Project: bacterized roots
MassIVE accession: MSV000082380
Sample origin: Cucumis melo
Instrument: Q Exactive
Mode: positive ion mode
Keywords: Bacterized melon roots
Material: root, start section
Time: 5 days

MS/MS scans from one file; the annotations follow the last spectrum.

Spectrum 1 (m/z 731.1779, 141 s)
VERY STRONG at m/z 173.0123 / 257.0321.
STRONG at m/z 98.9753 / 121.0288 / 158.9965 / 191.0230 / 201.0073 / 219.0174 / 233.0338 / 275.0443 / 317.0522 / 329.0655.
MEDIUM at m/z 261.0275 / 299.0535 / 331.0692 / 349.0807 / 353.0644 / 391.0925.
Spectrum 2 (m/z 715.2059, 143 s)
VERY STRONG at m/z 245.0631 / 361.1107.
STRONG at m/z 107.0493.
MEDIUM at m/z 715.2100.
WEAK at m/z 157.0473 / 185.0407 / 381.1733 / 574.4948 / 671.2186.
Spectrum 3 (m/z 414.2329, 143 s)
VERY STRONG at m/z 85.0286 [C4H5O2+] / 145.0496 [C6H9O4+].
STRONG at m/z 97.0285 [C5H5O2+] / 115.0391 [C5H7O3+] / 121.0285 [C7H5O2+] / 127.0390 [C6H7O3+] / 133.0496 [C5H9O4+].
MEDIUM at m/z 109.0285 [C6H5O2+] / 163.0603 [C6H11O5+] / 241.0707 / 259.0808.
WEAK at m/z 87.0443 [C4H7O2+] / 91.0388 [C3H7O3+] / 99.0443 [C5H7O2+] / 150.0765 / 199.0598 / 223.0609 [C11H11O5+] / 265.1642.
Spectrum 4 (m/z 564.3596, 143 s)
VERY STRONG at m/z 89.0598 [C4H9O2+] / 133.0859 [C6H13O3+].
MEDIUM at m/z 177.1130 [C8H17O4+].
WEAK at m/z 79.0861 / 87.0440 [C4H7O2+] / 107.0589 / 131.0711 [C6H11O3+] / 177.1270 / 221.1371 / 463.9441 / 502.4098 / 547.3321 [C24H51O13+ (loss of NH3)].
Spectrum 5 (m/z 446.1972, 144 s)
VERY STRONG at m/z 76.0218 [C2H6NS+] / 107.0492 / 139.1120 [C9H15O+] / 162.0220 [C5H8NO3S+] / 179.0484.
STRONG at m/z 117.0698 / 233.0591 / 308.0903 [C10H18N3O6S+].
MEDIUM at m/z 83.0495 [C5H7O+] / 84.0445 [C4H6NO+] / 116.0165 [C4H6NOS+] / 130.0499 [C5H8NO3+] / 144.0117 [C5H6NO2S+] / 215.0491.
WEAK at m/z 95.0853 [C7H11+] / 143.0704 / 161.0811 / 215.0709.
Spectrum 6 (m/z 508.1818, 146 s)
VERY STRONG at m/z 268.0815 [C12H14NO6+].
STRONG at m/z 107.0492 [C7H7O+] / 124.0393 [C6H6NO2+].
MEDIUM at m/z 374.1236 [C19H20NO7+].
WEAK at m/z 106.0288 [C6H4NO+] / 250.0704 [C12H12NO5+].
Spectrum 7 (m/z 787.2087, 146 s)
VERY STRONG at m/z 177.0547 [C10H9O3+].
STRONG at m/z 329.0655 [C17H13O7+].
MEDIUM at m/z 145.0284 [C9H5O2+] / 299.0547 [C16H11O6+] / 321.0972 [C16H17O7+] / 353.0657 [C19H13O7+] / 383.0762 [C20H15O8+] / 395.0766 [C21H15O8+] / 413.0872 [C21H17O9+] / 431.0975 [C21H19O10+] / 449.1079 [C21H21O11+].
WEAK at m/z 117.0335 / 287.0546 / 325.0707 / 339.1070 / 365.0658 / 377.0656.
Spectrum 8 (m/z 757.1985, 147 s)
VERY STRONG at m/z 147.0441 [C9H7O2+].
STRONG at m/z 329.0656 [C17H13O7+].
MEDIUM at m/z 119.0492 / 291.0862 [C15H15O6+] / 299.0548 [C16H11O6+] / 353.0659 [C19H13O7+] / 383.0764 [C20H15O8+] / 395.0765 / 413.0869 [C21H17O9+] / 431.0975 / 449.1082 [C21H21O11+].
WEAK at m/z 165.0547 [C9H9O3+] / 287.0547 [C15H11O6+] / 309.0969 [C15H17O7+] / 325.0701 / 339.0864 / 365.0652 / 377.0656 [C21H13O7+].

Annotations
1 (731.1779): No confident match or formula.
2 (715.2059): Unknown.
3 (414.2329): Likely formula C17H32O10 ([M+NH4]+, ion C17H36NO10+). Class: Fatty Acyls. Estimated probability 1.00.
Chance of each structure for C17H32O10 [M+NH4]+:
- hexyl 6-O-pentopyranosylhexopyranoside, CCCCCCOC1OC(COC2OCC(O)C(O)C2O)C(O)C(O)C1O: 0.42
- 1-Hexanol arabinosylglucoside, CCCCCCOC1OC(COC2OC(CO)C(O)C2O)C(O)C(O)C1O: 0.09
- not listed: 0.49
4 (564.3596): Tentative: dodecaethylene glycol (C24H50O13, [M+NH4]+), OCCOCCOCCOCCOCCOCCOCCOCCOCCOCCOCCOCCO, or a close isomer.
5 (446.1972): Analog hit: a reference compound | CC(C)=CCCC(C)=CCNC(CCC(=O)NC(CS)C(=O)NCC(=O)O)C(=O)O | [M+H]+ | delta +1.9793 | +O -CH2. Likely C19H31N3O7S, observed as [M+H]+. The scaffold is a hypothesis.
6 (508.1818): Tentative composition C24H30NO11+. Class: Organooxygen compounds. Estimated probability 0.85.
7 (787.2087): [M+H]+ of C37H38O19: COc1cc(C=CC(=O)OCC2OC(OC3C(c4c(O)cc5oc(-c6ccc(O)c(O)c6)cc(=O)c5c4O)OC(CO)C(O)C3O)C(O)C(O)C2O)ccc1O, or an isomer much like it. Estimated probability 0.99.
Chance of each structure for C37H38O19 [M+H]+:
- COc1cc(C=CC(=O)OCC2OC(OC3C(c4c(O)cc5oc(-c6ccc(O)c(O)c6)cc(=O)c5c4O)OC(CO)C(O)C3O)C(O)C(O)C2O)ccc1O: 0.19
- 7-O-(6-feruoylglucosyl)isoorientin, COc1cc(C=CC(=O)OCC2OC(Oc3cc4oc(-c5ccc(O)c(O)c5)cc(=O)c4c(O)c3C3OC(CO)C(O)C(O)C3O)C(O)C(O)C2O)ccc1O: 0.08
- not listed: 0.73
8 (757.1985): Level 3: C36H36O18 | [M+H]+ | Isoorientin-2''-O-(6'''-(E)-P-coumaroyl)-glucoside or isomer | O=C(C=Cc1ccc(O)cc1)OCC1OC(OC2C(c3c(O)cc4oc(-c5ccc(O)c(O)c5)cc(=O)c4c3O)OC(CO)C(O)C2O)C(O)C(O)C1O
